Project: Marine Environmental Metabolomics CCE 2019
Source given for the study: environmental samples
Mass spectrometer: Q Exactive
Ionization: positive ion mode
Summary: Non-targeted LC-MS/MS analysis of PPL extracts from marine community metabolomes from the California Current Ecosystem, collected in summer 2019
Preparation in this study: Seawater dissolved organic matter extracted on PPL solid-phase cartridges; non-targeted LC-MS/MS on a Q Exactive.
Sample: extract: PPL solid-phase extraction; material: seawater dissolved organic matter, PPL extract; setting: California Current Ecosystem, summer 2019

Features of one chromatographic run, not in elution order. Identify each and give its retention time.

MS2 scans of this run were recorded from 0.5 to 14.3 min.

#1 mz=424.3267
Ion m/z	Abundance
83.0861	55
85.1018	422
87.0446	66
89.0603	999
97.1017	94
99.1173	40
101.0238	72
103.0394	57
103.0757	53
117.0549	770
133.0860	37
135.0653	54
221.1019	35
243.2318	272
Likely formula C21H42O7 ([M+NH4]+, ion C21H46NO7+). Estimated probability 0.98. Eluted at 11.0 min.
Fragment ions: 243.2318 C15H31O2+; 135.0653 C5H11O4+; 117.0549 C5H9O3+; 103.0757 C5H11O2+; 103.0394 C4H7O3+; 101.0238 C4H5O3+; 99.1173 C7H15+; 97.1017 C7H13+; 89.0603 C4H9O2+; 87.0446 C4H7O2+; 85.1018 C6H13+; 83.0861 C6H11+

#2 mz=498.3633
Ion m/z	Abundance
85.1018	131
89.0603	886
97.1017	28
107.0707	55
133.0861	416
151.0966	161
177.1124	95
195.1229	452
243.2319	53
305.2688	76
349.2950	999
Likely formula C24H48O9 ([M+NH4]+, ion C24H52NO9+). Likely class: Organooxygen compounds. Estimated probability 0.97. Eluted at 10.1 min.
Fragment ions: 349.2950 C19H41O5+; 305.2688 C17H37O4+; 243.2319 C15H31O2+; 195.1229 C8H19O5+; 177.1124 C8H17O4+; 151.0966 C6H15O4+; 133.0861 C6H13O3+; 107.0707 C4H11O3+; 89.0603 C4H9O2+; 85.1018 C6H13+

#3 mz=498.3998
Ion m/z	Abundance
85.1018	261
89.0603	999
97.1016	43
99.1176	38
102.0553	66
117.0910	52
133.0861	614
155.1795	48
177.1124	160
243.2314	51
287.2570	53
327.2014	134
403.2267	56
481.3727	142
Likely formula C25H52O8 ([M+NH4]+, ion C25H56NO8+). Likely class: Organooxygen compounds. Estimated probability 0.96. Eluted at 10.5 min.
Fragment ions: 327.2014 C14H31O8+; 177.1124 C8H17O4+; 155.1795 C11H23+; 133.0861 C6H13O3+; 117.0910 C6H13O2+; 97.1016 C7H13+; 89.0603 C4H9O2+; 85.1018 C6H13+
Possible structures for C25H52O8 [M+NH4]+ (probability): CCCCCCCCCCCOCCOCCOCCOCCOCCOCCOCCO (0.37); none of these (0.63)

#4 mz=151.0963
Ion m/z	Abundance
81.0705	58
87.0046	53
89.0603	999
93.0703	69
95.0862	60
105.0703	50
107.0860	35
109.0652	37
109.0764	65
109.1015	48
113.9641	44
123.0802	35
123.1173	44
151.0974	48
Ion formula C6H15O4+; adduct and structure open. Likely class: Organooxygen compounds. May be an in-source fragment. Estimated probability 1.00. Eluted at 10.6 min.
Fragment ions: 151.0974 C6H15O4+ (precursor); 89.0603 C4H9O2+ loss of C2H6O2

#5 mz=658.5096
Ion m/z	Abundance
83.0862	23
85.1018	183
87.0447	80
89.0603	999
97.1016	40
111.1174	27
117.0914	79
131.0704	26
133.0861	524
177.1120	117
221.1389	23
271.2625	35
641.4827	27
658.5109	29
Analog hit: Polidocanol | CCCCCCCCCCCCOCCOCCOCCOCCOCCOCCOCCOCCOCCO | [M+NH4]+ | delta +58.0419 | +C3H6O. (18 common, 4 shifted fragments) Ion C33H72NO11+, neutral C33H68O11. Treat the relationship as a lead only. Eluted at 11.0 min.
Fragment ions: 658.5109 C33H72NO11+ (precursor); 221.1389 C10H21O5+; 177.1120 C8H17O4+; 133.0861 C6H13O3+; 131.0704 C6H11O3+; 117.0914 C6H13O2+; 111.1174 C8H15+; 97.1016 C7H13+; 89.0603 C4H9O2+; 87.0447 C4H7O2+; 85.1018 C6H13+; 83.0862 C6H11+

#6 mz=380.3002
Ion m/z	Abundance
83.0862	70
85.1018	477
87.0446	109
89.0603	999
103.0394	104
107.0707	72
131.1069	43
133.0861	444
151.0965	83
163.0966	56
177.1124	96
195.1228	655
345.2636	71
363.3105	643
Likely formula C19H38O6 ([M+NH4]+, ion C19H42NO6+). Likely class: Carboxylic acids and derivatives. Estimated probability 0.95. Eluted at 10.6 min.
Fragment ions: 345.2636 C19H37O5+ loss of H2O + NH3; 195.1228 C8H19O5+; 177.1124 C8H17O4+; 163.0966 C7H15O4+; 151.0965 C6H15O4+; 133.0861 C6H13O3+; 131.1069 C7H15O2+; 107.0707 C4H11O3+; 103.0394 C4H7O3+; 89.0603 C4H9O2+; 87.0446 C4H7O2+; 85.1018 C6H13+; 83.0862 C6H11+
Possible structures for C19H38O6 [M+NH4]+ (probability): 2-[2-[2-(2-undecoxyethoxy)ethoxy]ethoxy]acetic acid, CCCCCCCCCCCOCCOCCOCCOCC(=O)O (0.11); none of these (0.89)

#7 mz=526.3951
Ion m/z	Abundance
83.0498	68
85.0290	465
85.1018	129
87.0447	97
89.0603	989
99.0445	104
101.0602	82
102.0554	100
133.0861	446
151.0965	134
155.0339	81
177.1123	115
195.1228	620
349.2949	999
Likely formula C26H52O9 ([M+NH4]+, ion C26H56NO9+). Estimated probability 0.99. Eluted at 10.5 min.
Fragment ions: 349.2949 C19H41O5+; 195.1228 C8H19O5+; 177.1123 C8H17O4+; 155.0339 C7H7O4+; 151.0965 C6H15O4+; 133.0861 C6H13O3+; 101.0602 C5H9O2+; 99.0445 C5H7O2+; 89.0603 C4H9O2+; 87.0447 C4H7O2+; 85.1018 C6H13+; 85.0290 C4H5O2+; 83.0498 C5H7O+

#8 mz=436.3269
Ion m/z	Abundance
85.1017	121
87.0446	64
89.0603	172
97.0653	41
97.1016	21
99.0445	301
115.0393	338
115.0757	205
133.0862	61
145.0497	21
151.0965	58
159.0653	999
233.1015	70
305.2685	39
Likely formula C22H42O7 ([M+NH4]+, ion C22H46NO7+). Estimated probability 0.97. Eluted at 11.0 min.
Fragment ions: 159.0653 C7H11O4+; 151.0965 C6H15O4+; 133.0862 C6H13O3+; 115.0757 C6H11O2+; 115.0393 C5H7O3+; 99.0445 C5H7O2+; 97.0653 C6H9O+; 89.0603 C4H9O2+; 87.0446 C4H7O2+; 85.1017 C6H13+

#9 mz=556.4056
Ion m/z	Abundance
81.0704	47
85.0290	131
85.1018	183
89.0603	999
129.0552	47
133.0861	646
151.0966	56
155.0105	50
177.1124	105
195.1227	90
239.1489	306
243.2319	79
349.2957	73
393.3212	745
Likely formula C27H54O10 ([M+NH4]+, ion C27H58NO10+). Likely class: Organooxygen compounds. Estimated probability 0.99. Eluted at 10.2 min.
Fragment ions: 393.3212 C21H45O6+; 349.2957 C19H41O5+; 243.2319 C15H31O2+; 239.1489 C10H23O6+; 195.1227 C8H19O5+; 177.1124 C8H17O4+; 151.0966 C6H15O4+; 133.0861 C6H13O3+; 129.0552 C6H9O3+; 89.0603 C4H9O2+; 85.1018 C6H13+; 85.0290 C4H5O2+; 81.0704 C6H9+

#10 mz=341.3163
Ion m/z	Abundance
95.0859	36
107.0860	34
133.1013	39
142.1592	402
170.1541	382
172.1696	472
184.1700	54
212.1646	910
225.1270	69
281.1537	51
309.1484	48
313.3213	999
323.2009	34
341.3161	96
Likely formula C20H40N2O2 ([M+H]+, ion C20H41N2O2+). Estimated probability 0.93. Eluted at 10.5 min.
Fragment ions: 341.3161 C20H41N2O2+ (precursor); 313.3213 C19H41N2O+ loss of CO; 212.1646 C12H22NO2+; 184.1700 C11H22NO+; 172.1696 C10H22NO+; 170.1541 C10H20NO+; 142.1592 C9H20N+

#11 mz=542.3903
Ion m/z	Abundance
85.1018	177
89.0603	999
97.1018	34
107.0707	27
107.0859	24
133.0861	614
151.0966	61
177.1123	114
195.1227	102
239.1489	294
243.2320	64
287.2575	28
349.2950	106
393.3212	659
Likely formula C26H52O10 ([M+NH4]+, ion C26H56NO10+). Likely class: Organooxygen compounds. Estimated probability 0.99. Eluted at 10.1 min.
Fragment ions: 393.3212 C21H45O6+; 349.2950 C19H41O5+; 243.2320 C15H31O2+; 239.1489 C10H23O6+; 195.1227 C8H19O5+; 177.1123 C8H17O4+; 151.0966 C6H15O4+; 133.0861 C6H13O3+; 89.0603 C4H9O2+; 85.1018 C6H13+

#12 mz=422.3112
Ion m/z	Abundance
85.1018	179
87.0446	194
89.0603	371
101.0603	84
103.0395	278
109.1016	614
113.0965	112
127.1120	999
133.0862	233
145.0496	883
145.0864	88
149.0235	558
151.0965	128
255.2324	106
Ion formula C21H44NO7+; adduct and structure open. Another ion of the same compound would help confirm this. Estimated probability 0.90. Eluted at 11.0 min.
Fragment ions: 255.2324 C16H31O2+; 151.0965 C6H15O4+; 149.0235 C8H5O3+; 145.0864 C7H13O3+; 145.0496 C6H9O4+; 133.0862 C6H13O3+; 127.1120 C8H15O+; 113.0965 C7H13O+; 109.1016 C8H13+; 103.0395 C4H7O3+; 101.0603 C5H9O2+; 89.0603 C4H9O2+; 87.0446 C4H7O2+; 85.1018 C6H13+
